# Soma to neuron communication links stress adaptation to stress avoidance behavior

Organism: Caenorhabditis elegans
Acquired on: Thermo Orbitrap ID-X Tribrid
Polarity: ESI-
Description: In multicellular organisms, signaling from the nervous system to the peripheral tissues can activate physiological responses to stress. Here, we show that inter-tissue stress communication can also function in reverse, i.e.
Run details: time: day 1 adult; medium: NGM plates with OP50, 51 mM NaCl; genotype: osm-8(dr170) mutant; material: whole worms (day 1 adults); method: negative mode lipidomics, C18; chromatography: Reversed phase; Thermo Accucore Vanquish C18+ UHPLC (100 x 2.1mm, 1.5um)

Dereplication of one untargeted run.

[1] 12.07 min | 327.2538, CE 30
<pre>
#1 52.0616,0.15
#2 59.0139,0.56 = C2H3O2-
#3 99.0446,0.18 = C5H7O2-
#4 209.1707,0.16
#5 309.2458,0.19
#6 327.2560,1.00 = C19H35O4- precursor
</pre>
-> Composition C19H35O4-; not identified further.

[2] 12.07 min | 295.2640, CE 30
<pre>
#1 57.0350,0.12 = C3H5O-
#2 213.1478,0.12
#3 295.2655,1.00 = C19H35O2- precursor
</pre>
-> Composition C19H35O2-; not identified further.

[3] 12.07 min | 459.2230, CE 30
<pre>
#1 59.0139,1.00 = C2H3O2-
#2 97.0657,0.24 = C6H9O-
#3 113.0607,0.24 = C6H9O2-
</pre>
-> Composition C22H35O10-; not identified further.

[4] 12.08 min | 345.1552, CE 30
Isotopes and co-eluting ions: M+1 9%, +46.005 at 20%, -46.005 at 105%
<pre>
#1 59.0138,1.00 = C2H3O2-
#2 87.0090,0.23 = C3H3O3-
#3 113.0609,0.17 = C6H9O2-
#4 345.1573,0.29 = C16H25O8- precursor
</pre>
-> Composition C16H25O8-; not identified further.

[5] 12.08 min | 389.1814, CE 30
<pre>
#1 53.9124,0.05
#2 59.0138,1.00 = C2H3O2-
#3 87.0086,0.08 = C3H3O3-
#4 99.0455,0.06 = C5H7O2-
#5 368.0211,0.05
</pre>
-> Composition C18H29O9-; not identified further.

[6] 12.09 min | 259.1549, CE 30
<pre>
#1 57.0346,0.35 = C3H5O-
#2 59.0139,0.65 = C2H3O2-
#3 73.0298,0.20 = C3H5O2-
#4 87.0087,1.00 = C3H3O3-
#5 99.0450,0.34 = C5H7O2-
#6 111.0814,0.17 = C7H11O-
#7 146.1092,0.14 = C11H14-•
#8 187.8207,0.15
#9 259.1552,0.44 = C13H23O5- precursor
</pre>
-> Composition C13H23O5-; not identified further.

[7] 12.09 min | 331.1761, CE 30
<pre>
#1 59.0138,1.00 = C2H3O2-
#2 87.0090,0.10 = C3H3O3-
#3 139.0777,0.07
#4 233.9017,0.07
#5 271.1199,0.20
#6 331.1776,0.10 = C16H27O7- precursor
</pre>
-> Composition C16H27O7-; not identified further.

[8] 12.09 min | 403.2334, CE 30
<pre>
#1 57.0344,0.33 = C3H5O-
#2 59.0137,1.00 = C2H3O2-
#3 81.0678,0.18
#4 97.0657,0.22 = C6H9O-
#5 113.0608,0.42 = C6H9O2-
#6 280.3009,0.16
</pre>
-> Composition C20H35O8-; not identified further.

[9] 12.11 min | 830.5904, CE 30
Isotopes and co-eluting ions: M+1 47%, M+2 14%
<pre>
#1 168.0430,0.06 = C4H11NO4P-
#2 267.2328,0.57 = C17H31O2-
#3 269.2484,0.71 = C17H33O2-
#4 270.2518,0.04
#5 279.2328,1.00 = C18H31O2-
#6 280.2363,0.06
#7 281.2484,0.32 = C18H33O2-
#8 494.3250,0.05 = C24H49NO7P-
#9 756.5546,0.47 = C42H79NO8P- loss of C3H6O2
#10 757.5579,0.08
</pre>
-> phosphatidylcholine; PC 35:2; C43H82NO8P; [M+CH3COO]-.

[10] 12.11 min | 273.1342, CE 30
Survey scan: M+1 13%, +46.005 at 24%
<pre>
#1 59.0138,0.80 = C2H3O2-
#2 87.0088,0.48 = C3H3O3-
#3 113.0609,0.17 = C6H9O2-
#4 114.9911,0.16
#5 127.0404,0.21 = C6H7O3-
#6 169.0882,0.17
#7 213.0772,0.91 = C10H13O5- loss of C3H8O
#8 273.1352,1.00 = C13H21O6- precursor
</pre>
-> Composition C13H21O6-; not identified further.

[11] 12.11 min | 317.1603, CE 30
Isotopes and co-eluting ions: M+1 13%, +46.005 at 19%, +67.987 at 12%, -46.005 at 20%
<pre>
#1 57.0345,0.15 = C3H5O-
#2 59.0139,1.00 = C2H3O2-
#3 87.0089,0.33 = C3H3O3-
#4 90.9191,0.11
#5 95.0492,0.10
#6 99.0454,0.55 = C5H7O2-
#7 113.0610,0.12 = C6H9O2-
#8 234.9757,0.11
#9 257.1399,0.19 = C13H21O5- loss of C2H4O2
#10 270.8936,0.13
#11 317.1595,0.23 = C15H25O7- precursor
</pre>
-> Composition C15H25O7-; not identified further.

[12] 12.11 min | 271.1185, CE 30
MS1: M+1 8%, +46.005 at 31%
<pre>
#1 59.0138,0.26 = C2H3O2-
#2 87.0089,0.36 = C3H3O3-
#3 227.1260,0.18
#4 271.1195,1.00 = C13H19O6- precursor
</pre>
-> Composition C13H19O6-; not identified further.

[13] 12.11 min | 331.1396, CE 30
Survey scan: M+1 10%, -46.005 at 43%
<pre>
#1 59.0138,1.00 = C2H3O2-
#2 68.9118,0.07
#3 87.0089,0.14 = C3H3O3-
#4 271.1202,0.22
</pre>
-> Composition C15H23O8-; not identified further.

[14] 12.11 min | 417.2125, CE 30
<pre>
#1 57.0347,0.14 = C3H5O-
#2 59.0138,1.00 = C2H3O2-
#3 87.0090,0.11 = C3H3O3-
#4 90.0536,0.08
#5 393.3387,0.09
</pre>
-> Composition C20H33O9-; not identified further.

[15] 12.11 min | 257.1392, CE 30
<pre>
#1 57.0348,0.38 = C3H5O-
#2 59.0141,0.42 = C2H3O2-
#3 87.0089,0.76 = C3H3O3-
#4 139.0762,0.28 = C8H11O2-
#5 153.0925,0.33 = C9H13O2-
#6 176.8916,0.26
#7 191.9420,0.26
#8 239.0924,0.31
#9 257.1407,1.00 = C13H21O5- precursor
</pre>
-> Composition C13H21O5-; not identified further.

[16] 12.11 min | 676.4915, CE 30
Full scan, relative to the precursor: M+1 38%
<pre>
#1 187.1207,0.13
#2 227.2021,0.19 = C14H27O2-
#3 241.2166,1.00 = C15H29O2-
#4 255.2336,0.59 = C16H31O2-
#5 269.2500,0.42
#6 544.7877,0.12
</pre>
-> Ion C36H71NO8P-, likely [M-H]- of C36H72NO8P; structure open. Class: Glycerophospholipids.

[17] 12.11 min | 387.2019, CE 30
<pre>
#1 59.0139,1.00 = C2H3O2-
#2 87.0089,0.19 = C3H3O3-
#3 131.1088,0.14
#4 143.0711,0.18 = C7H11O3-
#5 296.8114,0.15
#6 303.3778,0.15
#7 387.2053,0.50 = C19H31O8- precursor
</pre>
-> Composition C19H31O8-; not identified further.

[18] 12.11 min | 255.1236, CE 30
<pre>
#1 57.0346,0.76 = C3H5O-
#2 59.0134,0.79 = C2H3O2-
#3 87.0081,0.70 = C3H3O3-
#4 103.0556,0.66 = C8H7-
#5 255.1234,1.00 = C13H19O5- precursor
</pre>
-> Composition C13H19O5-; not identified further.

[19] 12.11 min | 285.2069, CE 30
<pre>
#1 59.0137,1.00 = C2H3O2-
#2 121.0304,0.37 = C7H5O2-
#3 247.0647,0.29
#4 285.2078,0.85 = C16H29O4- precursor
</pre>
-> Composition C16H29O4-; not identified further.

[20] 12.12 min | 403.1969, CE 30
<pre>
#1 59.0138,1.00 = C2H3O2-
#2 87.0091,0.17 = C3H3O3-
#3 97.0658,0.22 = C6H9O-
#4 99.0452,0.20 = C5H7O2-
#5 113.0603,0.20 = C6H9O2-
#6 126.1229,0.15
</pre>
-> Composition C19H31O9-; not identified further.

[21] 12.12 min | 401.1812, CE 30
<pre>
#1 57.0344,0.16 = C3H5O-
#2 59.0139,1.00 = C2H3O2-
#3 87.0086,0.17 = C3H3O3-
#4 146.0691,0.17
#5 149.9620,0.14
#6 259.8948,0.16
</pre>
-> Composition C19H29O9-; not identified further.

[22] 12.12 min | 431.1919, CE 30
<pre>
#1 50.9423,0.21
#2 57.0347,0.27 = C3H5O-
#3 59.0138,1.00 = C2H3O2-
#4 73.0292,0.29 = C3H5O2-
#5 87.0092,0.41 = C3H3O3-
#6 113.0612,0.24 = C6H9O2-
#7 142.9865,0.21
</pre>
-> Composition C20H31O10-; not identified further.

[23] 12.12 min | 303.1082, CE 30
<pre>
#1 59.0138,1.00 = C2H3O2-
#2 73.0299,0.21 = C3H5O2-
#3 87.0090,0.49 = C3H3O3-
#4 113.0608,0.23 = C6H9O2-
#5 303.1091,0.22 = C13H19O8- precursor
</pre>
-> Composition C13H19O8-; not identified further.

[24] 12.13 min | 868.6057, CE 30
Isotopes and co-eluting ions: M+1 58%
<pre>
#1 168.0435,0.04 = C4H11NO4P-
#2 281.2484,0.41 = C18H33O2-
#3 305.2486,1.00 = C20H33O2-
#4 306.2514,0.06
#5 506.3300,0.04
#6 794.5702,0.17 = C45H81NO8P- loss of C3H6O2
</pre>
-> Head-group and chain ions give phosphatidylcholine: PC 18:1_20:3, C46H84NO8P, [M+CH3COO]-.

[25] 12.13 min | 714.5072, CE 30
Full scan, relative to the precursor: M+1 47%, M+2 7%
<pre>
#1 140.0121,0.05 = C2H7NO4P-
#2 255.2323,0.31 = C16H31O2-
#3 265.2179,0.43 = C17H29O2-
#4 267.2335,0.09 = C17H31O2-
#5 269.2489,0.14 = C17H33O2-
#6 279.2329,1.00 = C18H31O2-
#7 280.2370,0.05
#8 281.2500,0.05
#9 529.8138,0.04
#10 545.8652,0.04
#11 714.5026,0.12 = C39H73NO8P- precursor
</pre>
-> Lipid: PE 34:2 (C39H74NO8P, [M-H]-).

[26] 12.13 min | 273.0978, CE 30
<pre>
#1 59.0138,1.00 = C2H3O2-
#2 74.0353,0.23
#3 87.0090,0.64 = C3H3O3-
#4 169.0881,0.21
#5 179.0423,0.19
#6 213.0774,0.66 = C10H13O5- loss of C2H4O2
#7 257.0080,0.20
#8 273.0984,0.47 = C12H17O7- precursor
</pre>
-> Composition C12H17O7-; not identified further.

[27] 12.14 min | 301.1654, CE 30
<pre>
#1 59.0138,1.00 = C2H3O2-
#2 73.0296,0.17 = C3H5O2-
#3 99.0449,0.19 = C5H7O2-
#4 127.0769,0.18 = C7H11O2-
#5 289.2409,0.19
#6 301.1675,0.25 = C15H25O6- precursor
</pre>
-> Composition C15H25O6-; not identified further.

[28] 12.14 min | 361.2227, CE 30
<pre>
#1 57.0346,0.24 = C3H5O-
#2 59.0137,1.00 = C2H3O2-
#3 104.9319,0.20
#4 113.0032,0.23
#5 159.9537,0.24
</pre>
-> Composition C18H33O7-; not identified further.

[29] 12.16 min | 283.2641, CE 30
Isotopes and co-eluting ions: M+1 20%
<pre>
#1 57.0344,0.01 = C3H5O-
#2 83.0501,0.01 = C5H7O-
#3 99.0453,0.01 = C5H7O2-
#4 201.0253,0.01
#5 239.2012,0.01 = C15H27O2- loss of C3H8
#6 283.2641,1.00 = C18H35O2- precursor
</pre>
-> Composition C18H35O2-; not identified further. Possibly formed in the source.
